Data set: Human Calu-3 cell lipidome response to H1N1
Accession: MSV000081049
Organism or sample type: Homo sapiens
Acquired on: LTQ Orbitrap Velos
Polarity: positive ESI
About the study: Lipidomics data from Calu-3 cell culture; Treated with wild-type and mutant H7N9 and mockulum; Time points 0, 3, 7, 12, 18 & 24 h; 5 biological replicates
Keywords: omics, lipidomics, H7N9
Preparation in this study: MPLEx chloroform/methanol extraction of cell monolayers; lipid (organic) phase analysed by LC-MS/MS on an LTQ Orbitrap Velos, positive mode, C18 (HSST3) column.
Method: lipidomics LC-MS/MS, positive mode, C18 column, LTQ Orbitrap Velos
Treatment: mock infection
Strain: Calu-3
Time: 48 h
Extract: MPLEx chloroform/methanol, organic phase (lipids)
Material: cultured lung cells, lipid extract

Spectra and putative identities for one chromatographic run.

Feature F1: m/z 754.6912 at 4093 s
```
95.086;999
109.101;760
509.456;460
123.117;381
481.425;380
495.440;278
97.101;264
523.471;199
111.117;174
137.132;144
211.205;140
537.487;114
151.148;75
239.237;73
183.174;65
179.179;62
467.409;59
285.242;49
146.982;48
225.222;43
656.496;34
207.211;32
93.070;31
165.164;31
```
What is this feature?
Lipid: TG 43:0 (C46H88O6, [M+NH4]+). Sum composition; the individual chains are not resolved.
Peak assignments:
m/z 537.487 C34H65O4+
m/z 523.471 C33H63O4+
m/z 509.456 C32H61O4+
m/z 495.440 C31H59O4+
m/z 481.425 C30H57O4+
m/z 467.409 C29H55O4+
m/z 285.242 C17H33O3+
m/z 239.237 C16H31O+
m/z 225.222 C15H29O+
m/z 211.205 C14H27O+
m/z 183.174 C12H23O+
m/z 179.179 C13H23+
m/z 151.148 C11H19+
m/z 137.132 C10H17+
m/z 123.117 C9H15+
m/z 111.117 C8H15+
m/z 109.101 C8H13+
m/z 97.101 C7H13+
m/z 95.086 C7H11+

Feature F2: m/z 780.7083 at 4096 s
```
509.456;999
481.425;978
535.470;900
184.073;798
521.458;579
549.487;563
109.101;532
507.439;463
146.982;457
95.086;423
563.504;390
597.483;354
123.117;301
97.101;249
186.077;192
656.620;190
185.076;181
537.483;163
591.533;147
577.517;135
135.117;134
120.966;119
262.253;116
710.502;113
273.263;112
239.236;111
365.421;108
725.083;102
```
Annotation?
triacylglycerol; TG 45:1; C48H90O6; [M+NH4]+.
Peak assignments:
m/z 656.620 C40H82NO5+
m/z 591.533 C38H71O4+
m/z 577.517 C37H69O4+
m/z 563.504 C36H67O4+
m/z 549.487 C35H65O4+
m/z 535.470 C34H63O4+
m/z 521.458 C33H61O4+
m/z 509.456 C32H61O4+
m/z 507.439 C32H59O4+
m/z 481.425 C30H57O4+
m/z 262.253 C18H32N+
m/z 239.236 C16H31O+
m/z 135.117 C10H15+
m/z 123.117 C9H15+
m/z 109.101 C8H13+
m/z 97.101 C7H13+
m/z 95.086 C7H11+

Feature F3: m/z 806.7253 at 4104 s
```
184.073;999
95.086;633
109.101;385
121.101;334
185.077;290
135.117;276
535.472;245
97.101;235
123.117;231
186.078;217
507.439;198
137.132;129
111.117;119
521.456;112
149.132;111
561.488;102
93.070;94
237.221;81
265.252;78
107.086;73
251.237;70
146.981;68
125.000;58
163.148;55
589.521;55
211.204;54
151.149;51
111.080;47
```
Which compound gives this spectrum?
Lipid: TG 47:2 (C50H92O6, [M+NH4]+). Only the total of carbons and double bonds is known.
Peak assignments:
m/z 589.521 C38H69O4+
m/z 561.488 C36H65O4+
m/z 535.472 C34H63O4+
m/z 521.456 C33H61O4+
m/z 507.439 C32H59O4+
m/z 265.252 C18H33O+
m/z 251.237 C17H31O+
m/z 237.221 C16H29O+
m/z 163.148 C12H19+
m/z 151.149 C11H19+
m/z 149.132 C11H17+
m/z 137.132 C10H17+
m/z 135.117 C10H15+
m/z 123.117 C9H15+
m/z 121.101 C9H13+
m/z 111.117 C8H15+
m/z 111.080 C7H11O+
m/z 109.101 C8H13+
m/z 107.086 C8H11+
m/z 97.101 C7H13+
m/z 95.086 C7H11+
m/z 93.070 C7H9+

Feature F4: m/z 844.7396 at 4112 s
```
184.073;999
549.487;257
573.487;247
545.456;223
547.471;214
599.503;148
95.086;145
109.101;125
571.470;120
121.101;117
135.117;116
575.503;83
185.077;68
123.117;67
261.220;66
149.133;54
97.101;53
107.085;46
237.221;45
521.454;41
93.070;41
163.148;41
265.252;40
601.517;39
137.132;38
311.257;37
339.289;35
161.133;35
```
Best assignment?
[M+NH4]+ of TG 50:4, C53H94O6 (rule-based lipid annotation).
Peak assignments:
m/z 599.503 C39H67O4+
m/z 575.503 C37H67O4+
m/z 573.487 C37H65O4+
m/z 571.470 C37H63O4+
m/z 549.487 C35H65O4+
m/z 547.471 C35H63O4+
m/z 545.456 C35H61O4+
m/z 261.220 C18H29O+
m/z 237.221 C16H29O+
m/z 163.148 C12H19+
m/z 149.133 C11H17+
m/z 135.117 C10H15+
m/z 123.117 C9H15+
m/z 121.101 C9H13+
m/z 109.101 C8H13+
m/z 107.085 C8H11+
m/z 97.101 C7H13+
m/z 95.086 C7H11+
m/z 93.070 C7H9+

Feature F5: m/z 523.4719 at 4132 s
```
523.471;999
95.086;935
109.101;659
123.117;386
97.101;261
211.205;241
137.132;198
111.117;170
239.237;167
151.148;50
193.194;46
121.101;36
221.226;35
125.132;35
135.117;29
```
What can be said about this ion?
Ion formula C33H63O4+; adduct and structure open. Estimated probability 0.96.
Peak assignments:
m/z 523.471 C33H63O4+ (precursor)
m/z 239.237 C16H31O+
m/z 211.205 C14H27O+
m/z 193.194 C14H25+
m/z 151.148 C11H19+
m/z 137.132 C10H17+
m/z 123.117 C9H15+
m/z 111.117 C8H15+
m/z 109.101 C8H13+
m/z 97.101 C7H13+
m/z 95.086 C7H11+

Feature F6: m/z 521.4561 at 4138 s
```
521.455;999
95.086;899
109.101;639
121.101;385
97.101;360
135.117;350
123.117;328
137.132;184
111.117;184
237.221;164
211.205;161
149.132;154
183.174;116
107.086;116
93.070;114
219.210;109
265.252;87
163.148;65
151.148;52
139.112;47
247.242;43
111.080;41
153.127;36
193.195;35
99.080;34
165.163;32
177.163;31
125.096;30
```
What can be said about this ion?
Ion formula C33H61O4+; adduct and structure open. Likely class: Glycerolipids. Estimated probability 1.00.
Peak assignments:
m/z 521.455 C33H61O4+ (precursor)
m/z 265.252 C18H33O+
m/z 247.242 C18H31+
m/z 237.221 C16H29O+
m/z 219.210 C16H27+
m/z 211.205 C14H27O+
m/z 183.174 C12H23O+
m/z 163.148 C12H19+
m/z 153.127 C10H17O+
m/z 151.148 C11H19+
m/z 149.132 C11H17+
m/z 139.112 C9H15O+
m/z 137.132 C10H17+
m/z 135.117 C10H15+
m/z 123.117 C9H15+
m/z 121.101 C9H13+
m/z 111.117 C8H15+
m/z 111.080 C7H11O+
m/z 109.101 C8H13+
m/z 107.086 C8H11+
m/z 97.101 C7H13+
m/z 95.086 C7H11+
m/z 93.070 C7H9+

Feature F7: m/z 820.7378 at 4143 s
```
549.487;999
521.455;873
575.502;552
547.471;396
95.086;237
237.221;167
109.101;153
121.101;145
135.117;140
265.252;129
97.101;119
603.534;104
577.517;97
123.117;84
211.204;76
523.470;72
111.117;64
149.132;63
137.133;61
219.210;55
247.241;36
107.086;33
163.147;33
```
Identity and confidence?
triacylglycerol; TG 48:2; C51H94O6; [M+NH4]+.
Peak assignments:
m/z 603.534 C39H71O4+
m/z 577.517 C37H69O4+
m/z 575.502 C37H67O4+
m/z 549.487 C35H65O4+
m/z 547.471 C35H63O4+
m/z 523.470 C33H63O4+
m/z 521.455 C33H61O4+
m/z 265.252 C18H33O+
m/z 237.221 C16H29O+
m/z 219.210 C16H27+
m/z 149.132 C11H17+
m/z 137.133 C10H17+
m/z 135.117 C10H15+
m/z 123.117 C9H15+
m/z 121.101 C9H13+
m/z 111.117 C8H15+
m/z 109.101 C8H13+
m/z 97.101 C7H13+
m/z 95.086 C7H11+

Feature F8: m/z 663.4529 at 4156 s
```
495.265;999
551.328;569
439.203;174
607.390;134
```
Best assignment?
Putatively Tris(2,4-di-tert-butylphenyl)phosphate (C42H63O4P, [M+H]+): CC(C)(C)c1ccc(OP(=O)(Oc2ccc(C(C)(C)C)cc2C(C)(C)C)Oc2ccc(C(C)(C)C)cc2C(C)(C)C)c(C(C)(C)C)c1.
Peak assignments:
m/z 607.390 C38H56O4P+ (loss of C4H8)
m/z 551.328 C34H48O4P+
m/z 495.265 C30H40O4P+
m/z 439.203 C26H32O4P+

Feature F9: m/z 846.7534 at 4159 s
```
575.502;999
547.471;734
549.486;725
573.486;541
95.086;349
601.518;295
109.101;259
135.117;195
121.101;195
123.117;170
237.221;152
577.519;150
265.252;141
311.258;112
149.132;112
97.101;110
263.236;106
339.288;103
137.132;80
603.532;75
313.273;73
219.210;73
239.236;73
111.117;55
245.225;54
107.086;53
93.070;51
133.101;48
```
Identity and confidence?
Level 3: TG 50:3 | C53H96O6 | [M+NH4]+.
Peak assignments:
m/z 603.532 C39H71O4+
m/z 601.518 C39H69O4+
m/z 577.519 C37H69O4+
m/z 575.502 C37H67O4+
m/z 573.486 C37H65O4+
m/z 549.486 C35H65O4+
m/z 547.471 C35H63O4+
m/z 339.288 C21H39O3+
m/z 313.273 C19H37O3+
m/z 311.258 C19H35O3+
m/z 265.252 C18H33O+
m/z 263.236 C18H31O+
m/z 245.225 C18H29+
m/z 239.236 C16H31O+
m/z 237.221 C16H29O+
m/z 219.210 C16H27+
m/z 149.132 C11H17+
m/z 137.132 C10H17+
m/z 135.117 C10H15+
m/z 133.101 C10H13+
m/z 123.117 C9H15+
m/z 121.101 C9H13+
m/z 111.117 C8H15+
m/z 109.101 C8H13+
m/z 107.086 C8H11+
m/z 97.101 C7H13+
m/z 95.086 C7H11+
m/z 93.070 C7H9+

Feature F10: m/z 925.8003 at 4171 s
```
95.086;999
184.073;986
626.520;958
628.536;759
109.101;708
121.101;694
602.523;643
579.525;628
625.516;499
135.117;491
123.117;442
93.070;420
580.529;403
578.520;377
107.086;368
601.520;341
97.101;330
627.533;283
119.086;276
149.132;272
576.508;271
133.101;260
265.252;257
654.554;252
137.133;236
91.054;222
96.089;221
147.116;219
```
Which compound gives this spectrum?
Best formula C58H101NO6 as [M+NH4]+; not identified further.
Peak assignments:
m/z 625.516 C36H69N2O6+
m/z 601.520 C39H69O4+
m/z 580.529 C36H70NO4+
m/z 579.525 C39H67N2O+
m/z 265.252 C18H33O+
m/z 184.073 C9H12O4+•
m/z 149.132 C11H17+
m/z 147.116 C11H15+
m/z 137.133 C10H17+
m/z 135.117 C10H15+
m/z 133.101 C10H13+
m/z 123.117 C9H15+
m/z 121.101 C9H13+
m/z 119.086 C9H11+
m/z 109.101 C8H13+
m/z 107.086 C8H11+
m/z 97.101 C7H13+
m/z 95.086 C7H11+
m/z 93.070 C7H9+
m/z 91.054 C7H7+

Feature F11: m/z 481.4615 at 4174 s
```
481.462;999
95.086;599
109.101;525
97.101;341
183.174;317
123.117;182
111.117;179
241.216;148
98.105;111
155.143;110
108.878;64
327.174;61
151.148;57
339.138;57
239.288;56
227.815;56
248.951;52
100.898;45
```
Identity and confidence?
Formula C31H60O3 ([M+H]+), rings plus double bonds: 2. No structure assigned.
Peak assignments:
m/z 481.462 C31H61O3+ (precursor)
m/z 241.216 C15H29O2+
m/z 183.174 C12H23O+
m/z 155.143 C10H19O+
m/z 151.148 C11H19+
m/z 123.117 C9H15+
m/z 111.117 C8H15+
m/z 109.101 C8H13+
m/z 97.101 C7H13+
m/z 95.086 C7H11+

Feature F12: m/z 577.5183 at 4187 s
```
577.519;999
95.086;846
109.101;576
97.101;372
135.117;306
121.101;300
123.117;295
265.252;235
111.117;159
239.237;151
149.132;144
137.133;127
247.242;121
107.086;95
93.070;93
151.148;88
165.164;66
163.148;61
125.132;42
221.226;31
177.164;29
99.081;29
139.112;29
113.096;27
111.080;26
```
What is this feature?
Ion formula C37H69O4+; adduct and structure open. Likely class: Glycerolipids. Estimated probability 1.00.
Peak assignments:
m/z 577.519 C37H69O4+ (precursor)
m/z 265.252 C18H33O+
m/z 247.242 C18H31+
m/z 239.237 C16H31O+
m/z 165.164 C12H21+
m/z 163.148 C12H19+
m/z 151.148 C11H19+
m/z 149.132 C11H17+
m/z 137.133 C10H17+
m/z 135.117 C10H15+
m/z 125.132 C9H17+
m/z 123.117 C9H15+
m/z 121.101 C9H13+
m/z 111.117 C8H15+
m/z 109.101 C8H13+
m/z 107.086 C8H11+
m/z 97.101 C7H13+
m/z 95.086 C7H11+
m/z 93.070 C7H9+
